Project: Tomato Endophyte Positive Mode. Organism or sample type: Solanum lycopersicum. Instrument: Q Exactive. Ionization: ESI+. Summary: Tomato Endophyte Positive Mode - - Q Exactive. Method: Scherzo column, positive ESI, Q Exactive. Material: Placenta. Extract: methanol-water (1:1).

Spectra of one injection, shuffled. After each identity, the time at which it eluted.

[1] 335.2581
79.0545	300	C6H7+
81.0702	603	C6H9+
83.0858	73	C6H11+
91.0545	133	C7H7+
93.0701	443	C7H9+
95.0492	43	C6H7O+
95.0857	566	C7H11+
105.0700	173	C8H9+
107.0857	279	C8H11+
109.1014	304	C8H13+
119.0858	130	C9H11+
121.1014	257	C9H13+
123.1171	106	C9H15+
131.0859	105	C10H11+
133.1016	132	C10H13+
135.1171	172	C10H15+
145.1014	65	C11H13+
147.1171	66	C11H15+
149.1328	77	C11H17+
159.1170	65	C12H15+
161.1327	73	C12H17+
163.1483	43	C12H19+
173.1324	78	C13H17+
177.0555	26
187.1483	43	C14H19+
243.2117	75	C18H27+ loss of C3H8O3
261.2217	105	C18H29O+ loss of C3H6O2
335.2583	999	C21H35O3+ (precursor)
[2] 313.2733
71.0859	311	C5H11+
73.9957	42
81.0703	225	C6H9+
83.0857	62	C6H11+
85.1015	232	C6H13+
95.0858	324	C7H11+
97.1017	66	C7H13+
109.1013	121	C8H13+
131.0678	51
313.2745	999	C19H37O3+ (precursor)
[3] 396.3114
79.0546	42	C6H7+
81.0701	61	C6H9+
83.0859	30
93.0701	34
95.0857	50	C7H11+
98.0602	98	C5H8NO+
99.0442	155	C5H7O2+
124.0761	54	C7H10NO+
140.0708	149	C7H10NO2+
154.0867	37
348.2895	80	C22H38NO2+ loss of CH4O2
378.3010	999	C23H40NO3+ loss of H2O
396.3116	44	C23H42NO4+ (precursor)
[4] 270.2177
86.0965	33
98.0604	89	C5H8NO+
126.0915	98	C7H12NO+
140.1075	43	C8H14NO+
168.1022	322	C9H14NO2+
207.1497	168	C12H19N2O+ loss of C2H9NO
225.1602	999	C12H21N2O2+ loss of C2H7N
270.2174	954	C14H28N3O2+ (precursor)
[5] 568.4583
81.0702	87	C6H9+
93.0701	241	C7H9+
95.0854	78	C7H11+
97.0648	72	C6H9O+
101.0600	86	C5H9O2+
105.0701	91	C8H9+
107.0857	98	C8H11+
109.1014	241	C8H13+
111.0806	85	C7H11O+
119.0856	98	C9H11+
123.0801	111	C8H11O+
125.0598	234	C7H9O2+
125.0965	259	C8H13O+
133.1009	113	C10H13+
135.0808	123	C9H11O+
137.0963	115	C9H13O+
149.0963	257	C10H13O+
151.0756	103	C9H11O2+
151.1125	130	C10H15O+
153.0913	490	C9H13O2+
165.0911	540	C10H13O2+
167.1068	588	C10H15O2+
169.0862	81	C9H13O3+
183.1020	999	C10H15O3+
195.1016	508	C11H15O3+
213.1123	320	C11H17O4+
277.1796	272	C17H25O3+
295.1905	334	C17H27O4+
[6] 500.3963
81.0701	233	C6H9+
95.0857	47	C7H11+
101.0601	139	C5H9O2+
107.0859	70	C8H11+
109.1014	59	C8H13+
121.1016	39
125.0600	51	C7H9O2+
131.0852	41	C10H11+
145.1020	46	C11H13+
149.0962	322	C10H13O+
163.1122	85	C11H15O+
167.1069	233	C10H15O2+
191.1068	220	C12H15O2+
209.1174	737	C12H17O3+
227.1277	61	C12H19O4+
465.3589	999	C28H49O5+ loss of H2O + NH3
[7] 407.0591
89.0389	32
117.0336	128	C8H5O+
145.0286	579	C9H5O2+
149.0603	45	C9H9O2+
177.0549	978	C10H9O3+
199.0369	999	C10H8NaO3+
231.0117	282	C6H8NaO8+
407.0593	39	C16H16NaO11+ (precursor)
[8] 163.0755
89.0387	58	C7H5+ loss of C3H6O2
95.0493	78	C6H7O+ loss of C4H4O
105.0337	999	C7H5O+ loss of C3H6O
116.9664	107
117.0337	70	C8H5O+ loss of C2H6O
135.0442	148	C8H7O2+ loss of C2H4
139.9823	87
140.0301	53
145.0287	63
163.0756	187	C10H11O2+ (precursor)

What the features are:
1 (335.2581): Composition C21H35O3+; not identified further. Observed at 15.5 min.
2 (313.2733): Composition C19H37O3+; not identified further. Likely class: Glycerolipids. Estimated probability 1.00. Observed at 14.4 min.
3 (396.3114): Composition C23H42NO4+; not identified further. Estimated probability 0.97. Observed at 14.2 min.
4 (270.2177): Ion C14H28N3O2+, likely [M+H]+ of C14H27N3O2; structure open. Observed at 14.4 min.
5 (568.4583): Ion C33H62NO6+, likely [M+NH4]+ of C33H58O6; structure open. Observed at 15.4 min.
6 (500.3963): Ion C28H54NO6+, likely [M+NH4]+ of C28H50O6; structure open. Observed at 14.7 min.
7 (407.0591): Ion C16H16NaO11+, likely [M+Na]+ of C16H16O11; structure open. Estimated probability 0.99. Observed at 15.6 min.
Chance of each structure for C16H16O11 [M+Na]+: 2-Feruloylhydroxycitric acid, COc1cc(C=CC(=O)OC(C(=O)O)C(O)(CC(=O)O)C(=O)O)ccc1O 0.45 | other 0.55
8 (163.0755): Ion C10H11O2+, likely [M+H]+ of C10H10O2; structure open. Observed at 15.7 min.
Chance of each structure for C10H10O2 [M+H]+: Allyl benzoate, C=CCOC(=O)c1ccccc1 0.36 | Benzoylacetone, CC(=O)CC(=O)c1ccccc1 0.21 | cyclopropyl benzoate, O=C(OC1CC1)c1ccccc1 0.13 | other 0.30
